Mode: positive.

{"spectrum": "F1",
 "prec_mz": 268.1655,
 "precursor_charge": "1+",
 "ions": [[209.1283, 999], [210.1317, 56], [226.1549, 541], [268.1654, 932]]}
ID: Peaks explained: 226.1549 C11H20N3O2+, 209.1283 C11H17N2O2+. The ion is C13H22N3O3+. Observed at 1.2 min.

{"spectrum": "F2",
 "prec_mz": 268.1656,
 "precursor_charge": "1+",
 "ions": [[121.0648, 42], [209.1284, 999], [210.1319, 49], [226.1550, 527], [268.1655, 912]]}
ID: C13H22N3O3+; most likely C13H21N3O3 as [M+H]+. No structure assigned. Observed at 1.3 min.
Candidates for C13H21N3O3 [M+H]+, with the chance of each: 0.21 CC(=O)NCCCCC1NC(=O)C2CCCN2C1=O (in silico); 0.79 something else

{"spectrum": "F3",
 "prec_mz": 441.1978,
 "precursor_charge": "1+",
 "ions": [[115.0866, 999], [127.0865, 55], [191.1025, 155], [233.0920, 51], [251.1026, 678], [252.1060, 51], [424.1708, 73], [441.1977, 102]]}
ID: Main product ions: 251.1026 C12H15N2O4+, 191.1025 C7H15N2O4+, 115.0866 C5H11N2O+. C19H29N4O8+; most likely C19H28N4O8 as [M+H]+. No structure assigned. Observed at 1.5 min.
Candidates for C19H28N4O8 [M+H]+, with the chance of each: 0.12 CC(=O)N(O)CCCC(NC(=O)C(CCCN)NC(=O)c1cccc(O)c1O)C(=O)O (in silico); 0.88 something else

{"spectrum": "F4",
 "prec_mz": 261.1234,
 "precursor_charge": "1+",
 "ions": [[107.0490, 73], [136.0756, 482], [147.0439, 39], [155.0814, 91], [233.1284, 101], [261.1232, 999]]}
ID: Assigned ions: 233.1284 C13H17N2O2+, 155.0814 C7H11N2O2+, 136.0756 C8H10NO+. Level 3: C14H16N2O3 | [M+H]+ | cyclo(tyrosyl-prolyl) or isomer | Oc1ccc(CC2NC(=O)C3CCCN3C2=O)cc1. Observed at 1.6 min.

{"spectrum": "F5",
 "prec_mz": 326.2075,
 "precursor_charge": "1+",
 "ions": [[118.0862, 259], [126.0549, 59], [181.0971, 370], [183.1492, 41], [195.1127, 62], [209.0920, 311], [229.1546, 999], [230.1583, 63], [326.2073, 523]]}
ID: Fragment formulas: 229.1546 C11H21N2O3+, 209.0920 C10H13N2O3+, 181.0971 C9H13N2O2+. C16H28N3O4+; most likely C16H27N3O4 as [M+H]+. No structure assigned. Likely class: Polypeptides. Observed at 1.7 min.
Candidates for C16H27N3O4 [M+H]+, with the chance of each: 0.20 Pro-Pro-Ile, CCC(C)C(NC(=O)C1CCCN1C(=O)C1CCCN1)C(=O)O; 0.08 Pro-Pro-Leu, CC(C)CC(NC(=O)C1CCCN1C(=O)C1CCCN1)C(=O)O; 0.72 something else

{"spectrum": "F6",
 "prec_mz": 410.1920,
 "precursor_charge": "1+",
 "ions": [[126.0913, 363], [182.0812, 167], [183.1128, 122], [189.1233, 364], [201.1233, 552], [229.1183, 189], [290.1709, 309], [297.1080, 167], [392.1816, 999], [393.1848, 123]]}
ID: Peaks explained: 392.1816 C19H26N3O6+, 290.1709 C12H24N3O5+, 229.1183 C10H17N2O4+, 201.1233 C9H17N2O3+, 189.1233 C8H17N2O3+, 126.0913 C7H12NO+. C19H28N3O7+; most likely C19H27N3O7 as [M+H]+. No structure assigned. Observed at 1.9 min.

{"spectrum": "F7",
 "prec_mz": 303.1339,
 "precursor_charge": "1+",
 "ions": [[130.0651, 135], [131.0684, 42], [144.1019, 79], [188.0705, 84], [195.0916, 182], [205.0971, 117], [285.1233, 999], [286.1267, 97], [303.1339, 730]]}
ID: Peaks explained: 285.1233 C16H17N2O3+, 205.0971 C11H13N2O2+, 195.0916 C13H11N2+, 188.0705 C11H10NO2+, 144.1019 C7H14NO2+, 130.0651 C9H8N+. The ion is C16H19N2O4+. Observed at 1.9 min.
Candidates for C16H18N2O4 [M+H]+, with the chance of each: 0.39 Aspergillspin B, OCC(O)C(O)CC(O)c1nccc2c1[nH]c1ccccc12; 0.61 something else

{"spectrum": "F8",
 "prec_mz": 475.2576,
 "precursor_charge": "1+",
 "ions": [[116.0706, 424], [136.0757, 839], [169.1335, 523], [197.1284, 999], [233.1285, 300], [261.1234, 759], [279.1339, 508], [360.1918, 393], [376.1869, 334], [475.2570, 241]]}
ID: Main product ions: 279.1339 C14H19N2O4+, 261.1234 C14H17N2O3+, 197.1284 C10H17N2O2+, 169.1335 C9H17N2O+, 136.0757 C8H10NO+, 116.0706 C5H10NO2+. C24H35N4O6+; most likely C24H34N4O6 as [M+H]+. No structure assigned. Observed at 2.2 min.
Candidates for C24H34N4O6 [M+H]+, with the chance of each: 0.23 CC(C)C(N)C(=O)N1CCCC1C(=O)NC(Cc1ccc(O)cc1)C(=O)N1CCCC1C(=O)O (in silico); 0.77 something else

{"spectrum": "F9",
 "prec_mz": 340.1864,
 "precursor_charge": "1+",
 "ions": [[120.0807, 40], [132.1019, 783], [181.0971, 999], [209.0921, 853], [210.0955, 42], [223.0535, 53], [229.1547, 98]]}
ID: Assigned ions: 209.0921 C10H13N2O3+, 181.0971 C9H13N2O2+. C16H26N3O5+; most likely C16H25N3O5 as [M+H]+. No structure assigned. Observed at 2.4 min.
Candidates for C16H25N3O5 [M+H]+, with the chance of each: 0.07 CCC(C)C(NC(=O)C1CCCN1C(=O)C1CCC(=O)N1)C(=O)O (in silico); 0.04 CC(C)CC(NC(=O)C1CCCN1C(=O)C1CCC(=O)N1)C(=O)O (in silico); 0.89 something else

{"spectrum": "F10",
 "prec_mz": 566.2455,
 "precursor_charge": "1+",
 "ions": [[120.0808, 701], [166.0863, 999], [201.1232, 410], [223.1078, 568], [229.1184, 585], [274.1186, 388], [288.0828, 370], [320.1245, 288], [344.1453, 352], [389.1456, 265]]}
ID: Main product ions: 274.1186 C14H16N3O3+, 229.1184 C10H17N2O4+, 223.1078 C11H15N2O3+, 201.1232 C9H17N2O3+, 166.0863 C9H12NO2+, 120.0808 C8H10N+. C25H36N5O10+; most likely C25H35N5O10 as [M+H]+. No structure assigned. Observed at 2.4 min.

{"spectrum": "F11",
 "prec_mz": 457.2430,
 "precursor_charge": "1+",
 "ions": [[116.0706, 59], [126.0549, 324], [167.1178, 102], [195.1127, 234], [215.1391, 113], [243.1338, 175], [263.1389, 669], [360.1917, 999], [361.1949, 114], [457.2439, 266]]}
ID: Fragments: 360.1917 C19H26N3O4+, 263.1389 C14H19N2O3+, 243.1338 C11H19N2O4+, 215.1391 C10H19N2O3+, 195.1127 C10H15N2O2+, 126.0549 C6H8NO2+. C24H33N4O5+; most likely C24H32N4O5 as [M+H]+. No structure assigned. Observed at 2.5 min.
Candidates for C24H32N4O5 [M+H]+, with the chance of each: 0.21 O=C(O)C(Cc1ccccc1)NC(=O)C1CCCN1C(=O)C1CCCN1C(=O)C1CCCN1 (in silico); 0.79 something else

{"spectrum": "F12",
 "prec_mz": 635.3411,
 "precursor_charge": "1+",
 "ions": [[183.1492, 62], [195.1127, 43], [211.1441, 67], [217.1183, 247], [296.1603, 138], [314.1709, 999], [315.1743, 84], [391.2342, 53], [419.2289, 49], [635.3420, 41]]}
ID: Fragment formulas: 314.1709 C14H24N3O5+, 296.1603 C14H22N3O4+, 217.1183 C9H17N2O4+. C30H47N6O9+; most likely C30H46N6O9 as [M+H]+. No structure assigned. Likely class: Polypeptides. Observed at 2.6 min.
Candidates for C30H46N6O9 [M+H]+, with the chance of each: 0.13 CC(C)CC(NC(=O)C1CCCN1C(=O)C1CCC(=O)N1)C(=O)N1CCCC1C(=O)N1CCCC1C(=O)NC(C(=O)O)C(C)O (in silico); 0.03 CCC(C)C(NC(=O)C1CCCN1C(=O)C1CCC(=O)N1)C(=O)N1CCCC1C(=O)N1CCCC1C(=O)NC(C(=O)O)C(C)O (in silico); 0.84 something else

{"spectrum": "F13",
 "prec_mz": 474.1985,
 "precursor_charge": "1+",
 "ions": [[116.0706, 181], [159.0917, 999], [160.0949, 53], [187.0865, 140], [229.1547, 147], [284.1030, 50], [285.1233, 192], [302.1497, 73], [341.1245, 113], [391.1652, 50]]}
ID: Assigned ions: 285.1233 C16H17N2O3+, 159.0917 C10H11N2+, 116.0706 C5H10NO2+. C22H28N5O7+; most likely C22H27N5O7 as [M+H]+. No structure assigned. Observed at 2.6 min.
Candidates for C22H27N5O7 [M+H]+, with the chance of each: 0.22 NCC(=O)NC(CC(=O)O)C(=O)NC(Cc1c[nH]c2ccccc12)C(=O)N1CCCC1C(=O)O (in silico); 0.78 something else

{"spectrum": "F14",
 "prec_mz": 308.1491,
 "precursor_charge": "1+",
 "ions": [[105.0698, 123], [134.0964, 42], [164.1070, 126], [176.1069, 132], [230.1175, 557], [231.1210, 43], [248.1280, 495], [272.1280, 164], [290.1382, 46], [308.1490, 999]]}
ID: Main product ions: 272.1280 C16H18NO3+, 248.1280 C14H18NO3+, 230.1175 C14H16NO2+. The ion is C16H22NO5+. Observed at 2.7 min.

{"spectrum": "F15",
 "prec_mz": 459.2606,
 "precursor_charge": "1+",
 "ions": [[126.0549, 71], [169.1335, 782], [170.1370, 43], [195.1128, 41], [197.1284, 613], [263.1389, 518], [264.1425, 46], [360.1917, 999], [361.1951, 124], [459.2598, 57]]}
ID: Fragment formulas: 360.1917 C19H26N3O4+, 169.1335 C9H17N2O+. C24H35N4O5+; most likely C24H34N4O5 as [M+H]+. No structure assigned. Observed at 2.7 min.
Candidates for C24H34N4O5 [M+H]+, with the chance of each: 0.23 CC(C)C(N)C(=O)N1CCCC1C(=O)N1CCCC1C(=O)NC(Cc1ccccc1)C(=O)O (in silico); 0.77 something else

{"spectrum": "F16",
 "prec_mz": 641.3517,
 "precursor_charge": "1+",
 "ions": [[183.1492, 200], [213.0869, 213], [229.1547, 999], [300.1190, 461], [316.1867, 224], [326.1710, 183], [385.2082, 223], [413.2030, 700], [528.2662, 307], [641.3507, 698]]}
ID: Fragments: 413.2030 C18H29N4O7+, 229.1547 C11H21N2O3+. C29H49N6O10+; most likely C29H48N6O10 as [M+H]+. No structure assigned. Observed at 2.8 min.

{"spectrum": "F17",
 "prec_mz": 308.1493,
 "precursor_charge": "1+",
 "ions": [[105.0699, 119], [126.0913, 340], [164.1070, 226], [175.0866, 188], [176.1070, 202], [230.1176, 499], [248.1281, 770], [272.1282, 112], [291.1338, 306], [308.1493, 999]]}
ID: Fragment formulas: 248.1281 C14H18NO3+, 230.1176 C14H16NO2+, 176.1070 C11H14NO+, 164.1070 C10H14NO+, 126.0913 C7H12NO+, 105.0699 C8H9+. The ion is C16H22NO5+. Observed at 2.8 min.

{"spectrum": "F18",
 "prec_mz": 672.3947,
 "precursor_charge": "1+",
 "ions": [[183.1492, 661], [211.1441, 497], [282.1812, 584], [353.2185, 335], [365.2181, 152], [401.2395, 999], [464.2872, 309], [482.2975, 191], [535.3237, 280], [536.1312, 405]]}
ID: Peaks explained: 282.1812 C14H24N3O3+, 211.1441 C11H19N2O2+, 183.1492 C10H19N2O+. C30H54N7O10+; most likely C30H53N7O10 as [M+H]+. No structure assigned. Observed at 2.8 min.

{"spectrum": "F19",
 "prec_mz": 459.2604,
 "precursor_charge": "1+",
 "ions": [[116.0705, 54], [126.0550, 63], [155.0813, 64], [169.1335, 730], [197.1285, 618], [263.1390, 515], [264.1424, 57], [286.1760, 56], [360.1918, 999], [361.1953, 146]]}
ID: Peaks explained: 360.1918 C19H26N3O4+, 263.1390 C14H19N2O3+, 197.1285 C10H17N2O2+, 169.1335 C9H17N2O+, 155.0813 C7H11N2O2+, 126.0550 C6H8NO2+. C24H35N4O5+; most likely C24H34N4O5 as [M+H]+. No structure assigned. Likely class: Polypeptides. Observed at 2.9 min.
Candidates for C24H34N4O5 [M+H]+, with the chance of each: 0.23 CC(C)C(N)C(=O)N1CCCC1C(=O)N1CCCC1C(=O)NC(Cc1ccccc1)C(=O)O (in silico); 0.77 something else

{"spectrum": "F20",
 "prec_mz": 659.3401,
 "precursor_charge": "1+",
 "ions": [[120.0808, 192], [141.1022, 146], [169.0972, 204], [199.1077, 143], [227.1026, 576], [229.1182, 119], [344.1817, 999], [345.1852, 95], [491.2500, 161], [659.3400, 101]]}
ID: Fragment formulas: 344.1817 C15H26N3O6+, 227.1026 C10H15N2O4+, 169.0972 C8H13N2O2+, 120.0808 C8H10N+. C32H47N6O9+; most likely C32H46N6O9 as [M+H]+. No structure assigned. Observed at 3.2 min.
Candidates for C32H46N6O9 [M+H]+, with the chance of each: 0.23 CC(N)C(=O)N1CCCC1C(=O)NC(Cc1ccccc1)C(=O)N1CCCC1C(=O)NC(CCC(=O)O)C(=O)NC(C(=O)O)C(C)C (in silico); 0.77 something else

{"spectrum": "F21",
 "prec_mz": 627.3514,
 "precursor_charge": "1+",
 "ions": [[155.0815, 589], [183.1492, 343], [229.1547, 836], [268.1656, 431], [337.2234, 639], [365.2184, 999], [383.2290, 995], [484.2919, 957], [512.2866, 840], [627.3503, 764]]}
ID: Assigned ions: 383.2290 C18H31N4O5+, 365.2184 C18H29N4O4+. C32H47N6O7+; most likely C32H46N6O7 as [M+H]+. No structure assigned. Observed at 3.5 min.
Candidates for C32H46N6O7 [M+H]+, with the chance of each: 0.12 Isoleucine, L-prolyl-phenylalanyl-prolylglycyl-prolyl-, CCC(C)C(NC(=O)C1CCCN1C(=O)CNC(=O)C1CCCN1C(=O)C(Cc1ccccc1)NC(=O)C1CCCN1)C(=O)O; 0.03 CC(C)CC(NC(=O)C1CCCN1C(=O)CNC(=O)C1CCCN1C(=O)C(N)Cc1ccccc1)C(=O)N1CCCC1C(=O)O (in silico); 0.85 something else

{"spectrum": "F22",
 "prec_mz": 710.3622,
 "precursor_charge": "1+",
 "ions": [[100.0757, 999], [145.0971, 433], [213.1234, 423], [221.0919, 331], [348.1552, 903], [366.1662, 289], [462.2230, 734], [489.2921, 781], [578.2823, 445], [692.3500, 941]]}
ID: Fragments: 692.3500 C33H50N5O11+, 348.1552 C17H22N3O5+, 100.0757 C5H10NO+. C33H52N5O12+; most likely C33H51N5O12 as [M+H]+. No structure assigned. Likely class: Carboxylic acids and derivatives. Observed at 3.5 min.

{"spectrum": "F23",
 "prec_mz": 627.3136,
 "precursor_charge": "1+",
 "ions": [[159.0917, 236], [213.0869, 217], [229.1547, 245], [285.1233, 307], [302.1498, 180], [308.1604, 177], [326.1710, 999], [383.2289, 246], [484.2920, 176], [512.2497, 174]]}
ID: Assigned ions: 326.1710 C15H24N3O5+, 285.1233 C16H17N2O3+. C31H43N6O8+; most likely C31H42N6O8 as [M+H]+. No structure assigned. Observed at 3.5 min.

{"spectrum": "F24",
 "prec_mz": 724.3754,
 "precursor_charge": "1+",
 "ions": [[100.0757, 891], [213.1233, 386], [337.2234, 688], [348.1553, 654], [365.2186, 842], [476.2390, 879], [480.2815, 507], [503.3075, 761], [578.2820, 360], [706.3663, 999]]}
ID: Peaks explained: 706.3663 C43H49FN3O5+, 578.2820 C36H37FN3O3+, 480.2815 C32H35FN3+, 476.2390 C33H31FNO+, 213.1233 C10H17N2O3+, 100.0757 C5H10NO+. Best formula C43H50FN3O6 as [M+H]+; not identified further. Observed at 3.7 min.

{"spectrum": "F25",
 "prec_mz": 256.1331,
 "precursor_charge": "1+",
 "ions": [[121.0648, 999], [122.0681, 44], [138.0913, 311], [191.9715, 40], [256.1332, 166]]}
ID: C16H18NO2+; most likely C16H17NO2 as [M+H]+. No structure assigned. Observed at 4.1 min.
Candidates for C16H17NO2 [M+H]+, with the chance of each: 0.40 N-[2-(4-hydroxyphenyl)ethyl]-2-phenylacetamide, O=C(Cc1ccccc1)NCCc1ccc(O)cc1; 0.60 something else

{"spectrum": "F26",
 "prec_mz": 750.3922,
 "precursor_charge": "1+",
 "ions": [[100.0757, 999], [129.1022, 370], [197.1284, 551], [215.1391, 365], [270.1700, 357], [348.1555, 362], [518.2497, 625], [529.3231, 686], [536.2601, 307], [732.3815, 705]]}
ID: Assigned ions: 732.3815 C36H54N5O11+, 518.2497 C26H36N3O8+, 100.0757 C5H10NO+. C36H56N5O12+; most likely C36H55N5O12 as [M+H]+. No structure assigned. Observed at 4.2 min.

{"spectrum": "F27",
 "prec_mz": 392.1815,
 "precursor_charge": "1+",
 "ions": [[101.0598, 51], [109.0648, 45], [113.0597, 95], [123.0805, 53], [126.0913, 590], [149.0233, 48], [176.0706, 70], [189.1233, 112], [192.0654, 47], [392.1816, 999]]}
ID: Main product ions: 189.1233 C8H17N2O3+, 126.0913 C7H12NO+. C19H26N3O6+; most likely C19H25N3O6 as [M+H]+. No structure assigned. Likely class: Carboxylic acids and derivatives. Observed at 4.3 min.

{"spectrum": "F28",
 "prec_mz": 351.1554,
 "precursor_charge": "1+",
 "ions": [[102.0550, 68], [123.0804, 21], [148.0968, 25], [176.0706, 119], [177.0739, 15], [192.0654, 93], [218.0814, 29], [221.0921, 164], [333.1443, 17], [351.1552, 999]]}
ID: Assigned ions: 221.0921 C11H13N2O3+, 192.0654 C10H10NO3+, 176.0706 C10H10NO2+. The ion is C17H23N2O6+. Observed at 4.4 min.

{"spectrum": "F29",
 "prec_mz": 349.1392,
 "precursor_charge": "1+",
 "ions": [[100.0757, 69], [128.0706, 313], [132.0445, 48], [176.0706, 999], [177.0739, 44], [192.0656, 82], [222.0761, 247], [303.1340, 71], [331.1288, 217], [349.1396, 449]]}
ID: Fragments: 331.1288 C17H19N2O5+, 222.0761 C11H12NO4+, 176.0706 C10H10NO2+, 128.0706 C6H10NO2+. C17H21N2O6+; most likely C17H20N2O6 as [M+H]+. No structure assigned. Likely class: Carboxylic acids and derivatives. Observed at 4.5 min.

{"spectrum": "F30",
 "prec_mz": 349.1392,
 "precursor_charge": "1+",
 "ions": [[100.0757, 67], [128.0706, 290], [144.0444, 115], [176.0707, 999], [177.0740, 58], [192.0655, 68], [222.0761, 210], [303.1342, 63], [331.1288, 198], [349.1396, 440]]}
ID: Main product ions: 331.1288 C17H19N2O5+, 222.0761 C11H12NO4+, 176.0707 C10H10NO2+, 128.0706 C6H10NO2+. C17H21N2O6+; most likely C17H20N2O6 as [M+H]+. No structure assigned. Observed at 4.6 min.

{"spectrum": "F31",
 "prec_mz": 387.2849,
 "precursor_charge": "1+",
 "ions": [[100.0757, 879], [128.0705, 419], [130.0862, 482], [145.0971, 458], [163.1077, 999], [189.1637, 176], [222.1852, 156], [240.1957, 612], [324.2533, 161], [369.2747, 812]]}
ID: Main product ions: 369.2747 C20H37N2O4+, 240.1957 C14H26NO2+, 163.1077 C6H15N2O3+, 100.0757 C5H10NO+. C20H39N2O5+; most likely C20H38N2O5 as [M+H]+. No structure assigned. Likely class: Carboxylic acids and derivatives. Observed at 4.8 min.

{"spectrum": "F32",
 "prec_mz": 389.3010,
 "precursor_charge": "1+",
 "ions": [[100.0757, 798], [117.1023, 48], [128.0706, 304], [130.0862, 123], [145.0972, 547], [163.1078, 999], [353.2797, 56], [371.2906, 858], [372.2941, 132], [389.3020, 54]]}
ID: Main product ions: 371.2906 C20H39N2O4+, 163.1078 C6H15N2O3+. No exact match. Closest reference: 3-hydroxytetradecanoyl lysine, CCCCCCCCCCCC(O)CC(=O)NC(CCCCN)C(=O)O ([M+H]+ 373.3061), shifted by +15.9949 (+O). (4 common, 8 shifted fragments) Formula C20H40N2O5, [M+H]+. The scaffold is a hypothesis. Observed at 4.9 min.

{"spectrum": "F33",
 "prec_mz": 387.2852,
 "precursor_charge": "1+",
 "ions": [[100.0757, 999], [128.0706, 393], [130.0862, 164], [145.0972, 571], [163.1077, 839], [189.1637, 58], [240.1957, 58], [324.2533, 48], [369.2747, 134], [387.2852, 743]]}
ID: Assigned ions: 163.1077 C6H15N2O3+, 145.0972 C6H13N2O2+, 128.0706 C6H10NO2+, 100.0757 C5H10NO+. C20H39N2O5+; most likely C20H38N2O5 as [M+H]+. No structure assigned. Observed at 4.9 min.

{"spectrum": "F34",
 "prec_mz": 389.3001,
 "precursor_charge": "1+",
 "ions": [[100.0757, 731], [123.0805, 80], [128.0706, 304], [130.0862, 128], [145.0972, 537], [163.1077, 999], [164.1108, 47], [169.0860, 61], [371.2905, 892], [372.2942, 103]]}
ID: Assigned ions: 371.2905 C20H39N2O4+, 163.1077 C6H15N2O3+, 100.0757 C5H10NO+. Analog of 3-hydroxytetradecanoyl lysine (CCCCCCCCCCCC(O)CC(=O)NC(CCCCN)C(=O)O); mass difference +15.9949, +O. 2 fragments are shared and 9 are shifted. So [M+H]+ of C20H40N2O5. Treat the relationship as a lead only. Observed at 5.1 min.

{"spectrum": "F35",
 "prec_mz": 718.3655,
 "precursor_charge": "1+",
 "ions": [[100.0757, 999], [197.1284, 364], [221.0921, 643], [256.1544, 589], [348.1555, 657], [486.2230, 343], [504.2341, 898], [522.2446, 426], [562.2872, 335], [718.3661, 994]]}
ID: Fragment formulas: 504.2341 C25H34N3O8+, 348.1555 C17H22N3O5+, 100.0757 C5H10NO+. C35H52N5O11+; most likely C35H51N5O11 as [M+H]+. No structure assigned. Observed at 5.5 min.

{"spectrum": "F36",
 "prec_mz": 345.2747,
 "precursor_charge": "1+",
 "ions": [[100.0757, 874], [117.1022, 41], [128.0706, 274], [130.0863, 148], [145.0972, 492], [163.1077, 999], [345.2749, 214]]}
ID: Assigned ions: 163.1077 C6H15N2O3+, 145.0972 C6H13N2O2+, 128.0706 C6H10NO2+, 100.0757 C5H10NO+. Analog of Lys-C12:0 (CCCCCCCCCCCC(=O)NC(CCCCN)C(=O)O); mass difference +15.9949, +O. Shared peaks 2, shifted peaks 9. That gives C18H36N2O4 ([M+H]+). Most simply an extra oxygen (hydroxylated or oxidized form), position undetermined. The formula is firmer than the structure. Observed at 5.8 min.

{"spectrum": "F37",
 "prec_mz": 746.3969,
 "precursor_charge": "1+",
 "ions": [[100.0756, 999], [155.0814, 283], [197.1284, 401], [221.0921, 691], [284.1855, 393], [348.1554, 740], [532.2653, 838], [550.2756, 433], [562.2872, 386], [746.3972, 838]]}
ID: Peaks explained: 532.2653 C27H38N3O8+, 348.1554 C17H22N3O5+, 221.0921 C11H13N2O3+, 100.0756 C5H10NO+. C37H56N5O11+; most likely C37H55N5O11 as [M+H]+. No structure assigned. Observed at 5.9 min.

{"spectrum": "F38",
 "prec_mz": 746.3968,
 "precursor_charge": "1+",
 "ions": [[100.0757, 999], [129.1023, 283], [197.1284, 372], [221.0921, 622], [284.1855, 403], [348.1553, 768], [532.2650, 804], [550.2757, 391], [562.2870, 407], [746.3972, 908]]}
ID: Peaks explained: 532.2650 C27H38N3O8+, 100.0757 C5H10NO+. C37H56N5O11+; most likely C37H55N5O11 as [M+H]+. No structure assigned. Observed at 6.1 min.

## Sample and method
Source: Streptomyces sp.
Instrument: Q Exactive
Extract: methanol
Material: culture extract
Medium: ISP-2 agar
Method: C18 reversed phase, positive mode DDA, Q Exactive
Time: 14 days
Data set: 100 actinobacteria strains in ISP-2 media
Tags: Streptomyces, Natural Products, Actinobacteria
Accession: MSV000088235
